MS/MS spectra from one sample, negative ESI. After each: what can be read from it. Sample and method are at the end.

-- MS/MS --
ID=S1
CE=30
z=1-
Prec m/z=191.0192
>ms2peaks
- 191.0193 0.186 (precursor)
- 146.9377 0.056
- 129.0183 0.075 (C5H5O4- loss of CH2O3)
- 111.0077 1.000 (C5H3O3- loss of CH4O4)
- 102.9476 0.209
- 87.0076 0.358 (C3H3O3-)
- 85.0283 0.235 (C4H5O2-)
- 57.0333 0.043 (C3H5O-)
Result: C6H8O7, seen as [M-H]-. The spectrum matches Citric acid, OC(=O)CC(O)(CC(=O)O)C(=O)O (MSI level 2). Eluted at 750 s.

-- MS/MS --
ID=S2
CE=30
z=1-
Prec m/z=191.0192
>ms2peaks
- 191.0191 0.177 (precursor)
- 146.9375 0.060
- 144.8649 0.038
- 129.0182 0.072 (C5H5O4- loss of CH2O3)
- 111.0077 1.000 (C5H3O3- loss of CH4O4)
- 102.9477 0.233
- 87.0075 0.387 (C3H3O3-)
- 85.0283 0.245 (C4H5O2-)
- 57.0332 0.047 (C3H5O-)
Result: C6H8O7, seen as [M-H]-. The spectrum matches Citric acid, C(C(=O)O)C(O)(CC(=O)O)C(=O)O (MSI level 2). Eluted at 743 s.

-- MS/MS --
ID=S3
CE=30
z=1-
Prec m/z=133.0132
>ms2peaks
- 133.0132 0.306 (precursor)
- 115.0026 1.000 (C4H3O4- loss of H2O)
- 72.9919 0.060 (C2HO3- loss of C2H4O2)
- 71.0126 0.501 (C3H3O2- loss of CH2O3)
Result: The ion is C4H5O5-. Eluted at 754 s.

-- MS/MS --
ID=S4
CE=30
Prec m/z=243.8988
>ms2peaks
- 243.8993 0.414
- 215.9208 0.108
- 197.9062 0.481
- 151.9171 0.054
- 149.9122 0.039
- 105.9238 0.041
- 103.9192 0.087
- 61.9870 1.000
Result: Unknown. Eluted at 748 s.

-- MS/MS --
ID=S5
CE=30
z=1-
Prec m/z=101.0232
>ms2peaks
- 101.0231 0.400 (precursor)
- 73.0282 1.000 (C3H5O2- loss of CO)
- 71.0125 0.111 (C3H3O2- loss of CH2O)
- 59.0124 0.488 (C2H3O2- loss of C2H2O)
- 53.9234 0.088
Result: The ion is C4H5O3-. Eluted at 748 s.

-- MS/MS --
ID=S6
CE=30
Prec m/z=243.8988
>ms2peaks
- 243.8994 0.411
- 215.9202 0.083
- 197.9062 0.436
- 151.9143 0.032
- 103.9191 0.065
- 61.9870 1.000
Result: Unknown. Eluted at 755 s.

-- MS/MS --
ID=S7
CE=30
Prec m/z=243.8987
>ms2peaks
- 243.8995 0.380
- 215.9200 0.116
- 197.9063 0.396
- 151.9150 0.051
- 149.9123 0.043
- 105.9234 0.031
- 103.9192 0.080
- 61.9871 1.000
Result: Unknown. Eluted at 745 s.

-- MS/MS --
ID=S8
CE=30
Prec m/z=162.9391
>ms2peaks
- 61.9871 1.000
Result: No annotation. Eluted at 756 s.

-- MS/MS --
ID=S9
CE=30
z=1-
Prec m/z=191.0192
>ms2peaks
- 191.0193 0.156 (precursor)
- 146.9378 0.052
- 144.8645 0.039
- 129.0183 0.076 (C5H5O4- loss of CH2O3)
- 111.0076 1.000 (C5H3O3- loss of CH4O4)
- 102.9476 0.200
- 87.0075 0.360 (C3H3O3-)
- 85.0282 0.242 (C4H5O2-)
- 57.0333 0.042 (C3H5O-)
Result: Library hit: Citric acid; C6H8O7; [M-H]-; O=C(O)CC(O)(CC(=O)O)C(=O)O. Eluted at 753 s.

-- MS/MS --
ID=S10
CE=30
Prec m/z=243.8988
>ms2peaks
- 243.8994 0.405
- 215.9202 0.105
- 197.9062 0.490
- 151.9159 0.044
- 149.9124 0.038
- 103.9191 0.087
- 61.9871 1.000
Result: No annotation. Eluted at 752 s.

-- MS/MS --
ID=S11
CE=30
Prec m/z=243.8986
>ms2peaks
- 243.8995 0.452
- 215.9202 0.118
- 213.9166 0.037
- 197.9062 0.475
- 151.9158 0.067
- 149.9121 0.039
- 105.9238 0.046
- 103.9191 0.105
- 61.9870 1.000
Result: No confident match or formula. Eluted at 741 s.

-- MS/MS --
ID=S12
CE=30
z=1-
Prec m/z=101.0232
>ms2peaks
- 101.0233 0.633 (precursor)
- 73.0281 1.000 (C3H5O2- loss of CO)
- 71.0123 0.178 (C3H3O2- loss of CH2O)
- 59.0125 0.877 (C2H3O2- loss of C2H2O)
- 57.9651 0.101
Result: The ion is C4H5O3-. Eluted at 755 s.

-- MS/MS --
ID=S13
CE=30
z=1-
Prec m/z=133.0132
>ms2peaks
- 133.0135 0.273 (precursor)
- 115.0026 1.000 (C4H3O4- loss of H2O)
- 71.0125 0.524 (C3H3O2- loss of CH2O3)
- 61.9819 0.060
- 59.8995 0.054
- 57.9519 0.053
- 51.9969 0.050
Result: Ion formula probably C4H5O5-. Eluted at 743 s.

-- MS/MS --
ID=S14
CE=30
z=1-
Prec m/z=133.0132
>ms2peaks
- 133.0127 0.343 (precursor)
- 115.0027 1.000 (C4H3O4- loss of H2O)
- 90.0719 0.042
- 72.9917 0.184 (C2HO3- loss of C2H4O2)
- 71.0126 0.632 (C3H3O2- loss of CH2O3)
Result: The ion is C4H5O5-. Eluted at 750 s.

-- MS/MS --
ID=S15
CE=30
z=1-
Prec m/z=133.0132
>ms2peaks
- 133.0132 0.261 (precursor)
- 115.0026 1.000 (C4H3O4- loss of H2O)
- 96.9121 0.055
- 72.9919 0.099 (C2HO3- loss of C2H4O2)
- 71.0126 0.699 (C3H3O2- loss of CH2O3)
- 70.0138 0.064
Result: The ion is C4H5O5-. Eluted at 746 s.

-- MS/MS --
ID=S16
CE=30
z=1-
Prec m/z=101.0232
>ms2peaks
- 101.0231 0.629 (precursor)
- 73.0283 1.000 (C3H5O2- loss of CO)
- 71.0127 0.127 (C3H3O2- loss of CH2O)
- 59.0125 0.693 (C2H3O2- loss of C2H2O)
- 56.9702 0.120
Result: The ion is C4H5O3-. Eluted at 751 s.

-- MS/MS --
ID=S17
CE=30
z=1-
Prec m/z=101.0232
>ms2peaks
- 101.0231 0.487 (precursor)
- 73.0284 1.000 (C3H5O2- loss of CO)
- 71.0123 0.157 (C3H3O2- loss of CH2O)
- 68.9390 0.097
- 67.0722 0.081
- 59.0126 0.528 (C2H3O2- loss of C2H2O)
Result: The ion is C4H5O3-. Eluted at 744 s.

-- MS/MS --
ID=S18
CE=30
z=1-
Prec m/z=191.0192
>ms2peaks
- 191.0192 0.177 (precursor)
- 146.9378 0.063
- 144.8646 0.031
- 129.0182 0.075 (C5H5O4- loss of CH2O3)
- 111.0076 1.000 (C5H3O3- loss of CH4O4)
- 102.9476 0.208
- 87.0075 0.404 (C3H3O3-)
- 85.0282 0.239 (C4H5O2-)
- 57.0333 0.046 (C3H5O-)
Result: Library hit: Citric acid; C6H8O7; [M-H]-; O=C(O)CC(O)(CC(=O)O)C(=O)O. Eluted at 746 s.

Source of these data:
Sample origin: Arabidopsis thaliana
Acquired on: Thermo Q Exactive HF hybrid Orbitrap
Preparation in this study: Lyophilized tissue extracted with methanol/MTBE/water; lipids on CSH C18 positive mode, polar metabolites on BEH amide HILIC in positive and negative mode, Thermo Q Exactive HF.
Method: HILIC amide, negative mode
Material: plant tissue
Data set: Arabidopsis Nit1 knockout metabolomics
Accession: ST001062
